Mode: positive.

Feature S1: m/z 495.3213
93.0703:3[C7H9+] 105.0702:5[C8H9+] 107.0858:4[C8H11+] 119.0857:7[C9H11+] 134.0964:3[C9H12N+] 138.0912:3[C8H12NO+] 147.1168:21[C11H15+] 152.1070:9[C9H14NO+] 175.1117:24[C12H15O+] 303.2064:9[C18H27N2O2+] 315.2067:6[C19H27N2O2+] 333.2171:7[C19H29N2O3+] 477.3110:5[C30H41N2O3+] 495.3225:100[precursor]
Assignment: Ion formula C30H43N2O4+; adduct and structure open. tR 470 s.

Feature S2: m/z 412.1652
91.0547:7[C7H7+] 95.0495:5 105.0702:4 107.0494:43[C7H7O+] 179.1063:5 200.0817:17[C11H10N3O+] 245.1168:4 261.1019:8[C17H13N2O+] 278.1285:80[C17H16N3O+] 287.1277:13 288.1127:10[C18H14N3O+] 345.1694:12 377.1956:6 412.1650:100[precursor]
Assignment: Level 3: C25H21N3O3 | [M+H]+ | Coelenteramide or isomer | O=C(Cc1ccc(O)cc1)Nc1ncc(-c2ccc(O)cc2)nc1Cc1ccccc1. tR 471 s.

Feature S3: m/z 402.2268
91.0547:69[C7H7+] 105.0702:22[C8H9+] 107.0859:24[C8H11+] 119.0858:21[C9H11+] 120.0810:27[C8H10N+] 131.0856:30 133.1013:21 135.0805:100 147.0804:25[C10H11O+] 161.0961:39[C11H13O+] 161.1324:22[C12H17+] 169.1010:24[C13H13+] 291.1742:22[C21H23O+] 384.2170:79[C23H30NO4+]
Assignment: Ion formula C23H32NO5+; adduct and structure open. tR 472 s.

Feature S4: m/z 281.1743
95.0860:63[C7H11+] 105.0702:64[C8H9+] 107.0859:64[C8H11+] 119.0857:97[C9H11+] 123.0806:63 133.1012:68 161.0960:62[C11H13O+] 185.1324:63[C14H17+] 203.1430:76[C14H19O+] 221.1165:63[C13H17O3+] 231.1376:67[C15H19O2+] 249.1119:72 263.1641:84[C16H23O3+] 281.1740:100[precursor]
Assignment: Ion formula C16H25O4+; adduct and structure open. tR 472 s.

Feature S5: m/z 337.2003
81.0704:21[C6H9+] 93.0703:21[C7H9+] 95.0860:20[C7H11+] 97.0288:24[C5H5O2+] 105.0702:19[C8H9+] 107.0858:21[C8H11+] 109.0651:20[C7H9O+] 119.0857:20[C9H11+] 123.0805:19 151.0753:39[C9H11O2+] 189.1273:20[C13H17O+] 235.1326:80[C14H19O3+] 319.2270:64 337.1999:100[precursor]
Assignment: Ion formula C19H29O5+; adduct and structure open. tR 473 s.

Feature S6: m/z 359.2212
81.0705:89[C6H9+] 93.0704:85[C7H9+] 95.0860:69[C7H11+] 105.0701:71[C8H9+] 107.0859:74[C8H11+] 109.0650:75[C7H9O+] 119.0857:81[C9H11+] 131.0855:75 133.1011:69 145.1012:69 157.1011:100[C12H13+] 163.1117:70[C11H15O+] 269.1538:83[C18H21O2+] 311.1641:76[C20H23O3+]
Assignment: C22H31O4+; most likely C22H30O4 as [M+H]+. No structure assigned. tR 473 s.

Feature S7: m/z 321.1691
81.0704:39[C6H9+] 91.0547:28[C7H7+] 93.0704:35[C7H9+] 95.0860:33[C7H11+] 105.0702:33[C8H9+] 107.0859:35[C8H11+] 109.0651:41[C7H9O+] 119.0857:36[C9H11+] 131.0856:28 133.1012:29 145.1011:32 159.1168:27[C12H15+] 303.1593:36[C18H23O4+] 321.1681:100[precursor]
Assignment: C18H25O5+; most likely C18H24O5 as [M+H]+. No structure assigned. tR 474 s.

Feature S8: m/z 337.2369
81.0705:6[C6H9+] 93.0704:6[C7H9+] 95.0860:6[C7H11+] 97.0288:6[C5H5O2+] 105.0702:6[C8H9+] 107.0858:7[C8H11+] 109.0651:6[C7H9O+] 119.0857:6[C9H11+] 123.0807:6 133.1012:6 151.0754:10[C9H11O2+] 235.1326:18[C14H19O3+] 319.2270:16[C20H31O3+] 337.2376:100[precursor]
Assignment: Ion formula C20H33O4+; adduct and structure open. tR 474 s.

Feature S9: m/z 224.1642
85.0289:6[C4H5O2+] 86.0323:3 150.0905:3[C9H12NO+] 152.1069:4[C9H14NO+] 163.0992:3 164.1065:21[C10H14NO+] 178.1215:4 206.1538:65[C13H20NO+] 224.1643:100[precursor]
Assignment: Ion formula C13H22NO2+; adduct and structure open. tR 474 s.

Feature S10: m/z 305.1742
81.0705:28[C6H9+] 93.0704:29[C7H9+] 95.0496:21[C6H7O+] 95.0860:23[C7H11+] 105.0702:25[C8H9+] 107.0859:30[C8H11+] 109.0652:29[C7H9O+] 119.0858:24[C9H11+] 121.0649:21[C8H9O+] 131.0856:24 133.1013:21 247.1328:50[C15H19O3+] 287.1645:43[C18H23O3+] 305.1742:100[precursor]
Assignment: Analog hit: Dihydroartemisinin | CC1CCC2C(C)C(O)OC3OC4(C)CCC1C32OO4 | [M+H-2H2O]+ | delta +56.0262 | +C3H4O. 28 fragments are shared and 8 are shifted. That gives C18H25O4+. The formula is firmer than the structure. tR 475 s.

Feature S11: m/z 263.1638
81.0705:21[C6H9+] 105.0702:24[C8H9+] 107.0859:21[C8H11+] 119.0857:27[C9H11+] 121.1014:65 123.0806:33 133.1012:42 145.1012:21 159.1168:30[C12H15+] 201.1636:23[C15H21+] 203.1065:27[C13H15O2+] 203.1429:20[C14H19O+] 245.1541:33[C16H21O2+] 263.1639:100[precursor]
Assignment: Ion formula C16H23O3+; adduct and structure open. tR 475 s.

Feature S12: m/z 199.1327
93.0703:16[C7H9+] 95.0860:13[C7H11+] 107.0859:28[C8H11+] 111.0443:100[C6H7O2+] 121.1013:20 125.0598:23[C7H9O2+] 125.0962:19[C8H13O+] 135.0805:16 135.1168:27[C10H15+] 145.1011:24 149.0960:11[C10H13O+] 163.1116:29[C11H15O+] 167.1066:13[C10H15O2+] 181.1222:41[C11H17O2+]
Assignment: C11H19O3+; most likely C11H18O3 as [M+H]+. No structure assigned. tR 476 s.

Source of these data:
Source given for the study: environmental samples
Instrument: Q Exactive
Sample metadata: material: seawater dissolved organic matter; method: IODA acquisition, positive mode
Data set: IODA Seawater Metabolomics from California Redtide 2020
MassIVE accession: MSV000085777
